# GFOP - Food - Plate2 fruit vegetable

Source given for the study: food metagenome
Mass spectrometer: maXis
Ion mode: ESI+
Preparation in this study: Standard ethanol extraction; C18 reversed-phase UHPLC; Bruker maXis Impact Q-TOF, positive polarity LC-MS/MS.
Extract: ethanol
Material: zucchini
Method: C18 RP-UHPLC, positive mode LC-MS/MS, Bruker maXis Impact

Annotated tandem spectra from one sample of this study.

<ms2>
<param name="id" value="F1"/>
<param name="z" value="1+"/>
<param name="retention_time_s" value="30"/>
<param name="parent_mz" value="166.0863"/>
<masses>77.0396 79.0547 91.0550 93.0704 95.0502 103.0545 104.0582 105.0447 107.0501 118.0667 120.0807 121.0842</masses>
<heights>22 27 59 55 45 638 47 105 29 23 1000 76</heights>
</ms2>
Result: Phenylalanine, C9H11NO2, [M+H]+, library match (level 2). SMILES NC(Cc1ccccc1)C(=O)O. (Organic acids and derivatives / Carboxylic acids and derivatives).
Peak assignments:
- 120.0807 C8H10N+ phenylalanine immonium
- 103.0545 C8H7+ loss of CH5NO2
- 95.0502 C6H7O+ loss of C3H5NO
- 93.0704 C7H9+ (piece *Cc1ccccc1)
- 91.0550 C7H7+ benzyl/tropylium
- 79.0547 C6H7+ (piece *c1ccccc1)

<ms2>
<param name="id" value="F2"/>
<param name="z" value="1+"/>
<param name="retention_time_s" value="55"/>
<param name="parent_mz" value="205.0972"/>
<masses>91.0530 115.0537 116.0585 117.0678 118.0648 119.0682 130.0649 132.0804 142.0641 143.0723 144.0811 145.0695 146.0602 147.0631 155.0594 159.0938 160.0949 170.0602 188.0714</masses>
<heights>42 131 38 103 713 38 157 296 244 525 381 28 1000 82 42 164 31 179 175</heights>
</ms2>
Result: [M+H]+, C11H12N2O2, c1(CC(N)C(=O)O)c[nH]c2ccccc12, Tryptophan [level 2]. Belongs to Organoheterocyclic compounds / Indoles and derivatives.
Peak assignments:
- 188.0714 C11H10NO2+ loss of NH3
- 170.0602 C11H8NO+ loss of H2O + NH3
- 146.0602 C9H8NO+ loss of C2H5NO
- 144.0811 C10H10N+ loss of CH3NO2
- 143.0723 C10H9N+•
- 132.0804 C9H10N+ (piece *Cc1c[nH]c2ccccc12)
- 130.0649 C9H8N+ indolylmethyl (quinolinium)
- 118.0648 C8H8N+ (piece *c1c[nH]c2ccccc12)
- 115.0537 C9H7+ loss of C2H6N2O2

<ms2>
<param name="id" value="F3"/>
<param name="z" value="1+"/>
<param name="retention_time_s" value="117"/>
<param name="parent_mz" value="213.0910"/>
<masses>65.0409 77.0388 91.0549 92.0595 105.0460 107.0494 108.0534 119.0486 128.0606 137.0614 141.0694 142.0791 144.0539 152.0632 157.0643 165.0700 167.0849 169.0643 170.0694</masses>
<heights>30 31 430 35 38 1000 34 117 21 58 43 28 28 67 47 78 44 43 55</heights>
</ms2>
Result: Composition C14H13O2+; not identified further.
Peak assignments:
- 169.0643 C12H9O+ loss of C2H4O
- 167.0849 C13H11+ loss of CH2O2
- 165.0700 C13H9+ loss of CH4O2
- 157.0643 C11H9O+ loss of C3H4O
- 141.0694 C11H9+ loss of C3H4O2
- 119.0486 C8H7O+ loss of C6H6O
- 107.0494 C7H7O+ loss of C7H6O
- 91.0549 C7H7+ loss of C7H6O2

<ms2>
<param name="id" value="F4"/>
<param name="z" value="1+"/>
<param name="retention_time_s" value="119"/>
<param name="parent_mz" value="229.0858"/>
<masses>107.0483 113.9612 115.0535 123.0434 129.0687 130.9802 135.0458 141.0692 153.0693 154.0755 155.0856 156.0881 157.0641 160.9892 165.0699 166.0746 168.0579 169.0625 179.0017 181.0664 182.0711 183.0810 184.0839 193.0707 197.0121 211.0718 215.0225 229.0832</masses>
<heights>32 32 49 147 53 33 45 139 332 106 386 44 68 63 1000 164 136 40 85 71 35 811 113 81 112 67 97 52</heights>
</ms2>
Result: Ion C14H13O3+, likely [M+H]+ of C14H12O3; structure open.
Peak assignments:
- 183.0810 C13H11O+ loss of CH2O2
- 168.0579 C12H8O+•
- 165.0699 C13H9+ loss of CH2O2 + H2O
- 157.0641 C11H9O+ loss of C3H4O2
- 155.0856 C12H11+ loss of C2H2O3
- 153.0693 C12H9+ loss of C2H4O3
- 141.0692 C11H9+ loss of C3H4O3
- 123.0434 C7H7O2+ loss of C7H6O
- 115.0535 C9H7+ loss of C5H6O3

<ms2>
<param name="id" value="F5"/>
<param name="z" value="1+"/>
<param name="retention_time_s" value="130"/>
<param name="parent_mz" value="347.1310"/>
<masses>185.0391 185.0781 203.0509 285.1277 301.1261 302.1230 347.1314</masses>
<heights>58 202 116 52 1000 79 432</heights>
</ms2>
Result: Ion C13H24NaO9+, likely [M+Na]+ of C13H24O9; structure open.
Ranked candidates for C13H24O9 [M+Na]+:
- O=C(O)C(O)CCCCCOC1OC(CO)C(O)C(O)C1O (in silico) (0.11)
- not listed (0.89)
Peak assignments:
- 347.1314 C13H24NaO9+ precursor
- 301.1261 C12H22NaO7+ loss of CH2O2
- 185.0781 C7H14NaO4+ loss of C6H10O5

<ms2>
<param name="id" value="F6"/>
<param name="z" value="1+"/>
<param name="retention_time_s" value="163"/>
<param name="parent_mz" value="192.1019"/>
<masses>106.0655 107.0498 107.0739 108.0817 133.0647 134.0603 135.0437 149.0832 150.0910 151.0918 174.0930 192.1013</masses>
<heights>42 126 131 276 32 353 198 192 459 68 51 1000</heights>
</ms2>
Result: Composition C11H14NO2+; not identified further. Class: Pyridines and derivatives.
Peak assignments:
- 192.1013 C11H14NO2+ precursor
- 150.0910 C9H12NO+ loss of C2H2O
- 149.0832 C9H11NO+•
- 135.0437 C8H7O2+ loss of C3H7N
- 134.0603 C8H8NO+ loss of C3H6O
- 133.0647 C9H9O+ loss of C2H5NO
- 108.0817 C7H10N+ loss of C4H4O2
- 107.0739 C7H9N+•
- 107.0498 C7H7O+ loss of C4H7NO
- 106.0655 C7H8N+ loss of C4H6O2

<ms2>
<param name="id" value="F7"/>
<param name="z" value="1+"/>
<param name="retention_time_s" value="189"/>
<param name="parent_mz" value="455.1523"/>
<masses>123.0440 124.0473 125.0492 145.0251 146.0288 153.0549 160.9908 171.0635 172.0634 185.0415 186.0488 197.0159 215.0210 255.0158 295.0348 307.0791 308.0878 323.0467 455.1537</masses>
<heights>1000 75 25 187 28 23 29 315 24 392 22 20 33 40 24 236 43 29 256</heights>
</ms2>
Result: Ion C19H28NaO11+, likely [M+Na]+ of C19H28O11; structure open. Class: Organooxygen compounds.
Peak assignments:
- 455.1537 C19H28NaO11+ precursor
- 307.0791 C13H16NaO7+ loss of C6H12O4
- 185.0415 C6H10NaO5+
- 171.0635 C6H12NaO4+
- 123.0440 C7H7O2+

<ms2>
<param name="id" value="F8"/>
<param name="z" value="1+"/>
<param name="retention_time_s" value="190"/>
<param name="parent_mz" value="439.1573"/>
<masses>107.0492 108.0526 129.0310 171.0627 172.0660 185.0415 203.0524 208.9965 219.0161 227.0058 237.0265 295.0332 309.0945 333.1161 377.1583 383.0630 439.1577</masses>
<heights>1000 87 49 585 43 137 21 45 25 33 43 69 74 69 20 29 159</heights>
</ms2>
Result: Composition C19H28NaO10+; not identified further. Class: Organooxygen compounds.
Peak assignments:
- 439.1577 C19H28NaO10+ precursor
- 333.1161 C12H22NaO9+ loss of C7H6O
- 309.0945 C13H18NaO7+ loss of C6H10O3
- 185.0415 C6H10NaO5+
- 171.0627 C6H12NaO4+
- 129.0310 C7H6NaO+
- 107.0492 C7H7O+

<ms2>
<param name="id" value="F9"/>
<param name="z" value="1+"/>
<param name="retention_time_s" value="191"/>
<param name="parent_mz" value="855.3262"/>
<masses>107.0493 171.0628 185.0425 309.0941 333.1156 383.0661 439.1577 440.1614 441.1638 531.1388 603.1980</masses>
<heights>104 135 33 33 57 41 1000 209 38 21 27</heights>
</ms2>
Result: Composition C38H56NaO20+; not identified further. Class: Organooxygen compounds.
Peak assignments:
- 439.1577 C19H28NaO10+
- 333.1156 C12H22NaO9+
- 171.0628 C6H12NaO4+
- 107.0493 C7H7O+

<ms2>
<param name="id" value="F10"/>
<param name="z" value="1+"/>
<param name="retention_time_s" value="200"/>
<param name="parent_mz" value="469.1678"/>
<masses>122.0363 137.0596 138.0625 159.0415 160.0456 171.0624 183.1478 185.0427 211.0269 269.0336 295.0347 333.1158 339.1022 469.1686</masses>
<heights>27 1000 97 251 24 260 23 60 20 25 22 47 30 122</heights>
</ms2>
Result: Composition C20H30NaO11+; not identified further. Class: Organooxygen compounds.
Peak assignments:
- 469.1686 C20H30NaO11+ precursor
- 333.1158 C12H22NaO9+ loss of C8H8O2
- 185.0427 C6H10NaO5+
- 171.0624 C6H12NaO4+
- 159.0415 C8H8NaO2+
- 137.0596 C8H9O2+

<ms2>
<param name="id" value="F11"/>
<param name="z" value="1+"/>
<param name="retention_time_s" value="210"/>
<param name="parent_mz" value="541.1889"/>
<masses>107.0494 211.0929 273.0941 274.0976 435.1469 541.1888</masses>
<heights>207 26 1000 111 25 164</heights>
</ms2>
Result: Ion C23H34NaO13+, likely [M+Na]+ of C23H34O13; structure open. Class: Organooxygen compounds.
Peak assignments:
- 541.1888 C23H34NaO13+ precursor
- 273.0941 C10H18NaO7+
- 107.0494 C7H7O+

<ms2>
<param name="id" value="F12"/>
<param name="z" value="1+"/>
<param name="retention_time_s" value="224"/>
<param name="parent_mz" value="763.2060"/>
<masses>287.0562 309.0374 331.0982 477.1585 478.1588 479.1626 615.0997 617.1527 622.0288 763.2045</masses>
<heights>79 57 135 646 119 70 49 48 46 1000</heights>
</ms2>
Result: Clitorin, CC1OC(OCC2OC(Oc3c(-c4ccc(O)cc4)oc4cc(O)cc(O)c4c3=O)C(OC3OC(C)C(O)C(O)C3O)C(O)C2O)C(O)C(O)C1O or a close isomer (C33H40O19, [M+Na]+). Class: Flavonoids.
Ranked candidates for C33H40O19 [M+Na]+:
- Clitorin, CC1OC(OCC2OC(Oc3c(-c4ccc(O)cc4)oc4cc(O)cc(O)c4c3=O)C(OC3OC(C)C(O)C(O)C3O)C(O)C2O)C(O)C(O)C1O (0.21)
- CC1OC(OCC2OC(Oc3c(-c4ccc(O)cc4)oc4cc(O)cc(O)c4c3=O)C(O)C(OC3OC(C)C(O)C(O)C3O)C2O)C(O)C(O)C1O (0.09)
- not listed (0.70)
Peak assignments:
- 763.2045 C33H40NaO19+ precursor
- 617.1527 C29H29O15+ loss of C4H11NaO4
- 615.0997 C26H24NaO16+ loss of C7H16O3
- 478.1588 C25H27NaO8+•
- 331.0982 C21H15O4+
- 309.0374 C15H10NaO6+
- 287.0562 C15H11O6+
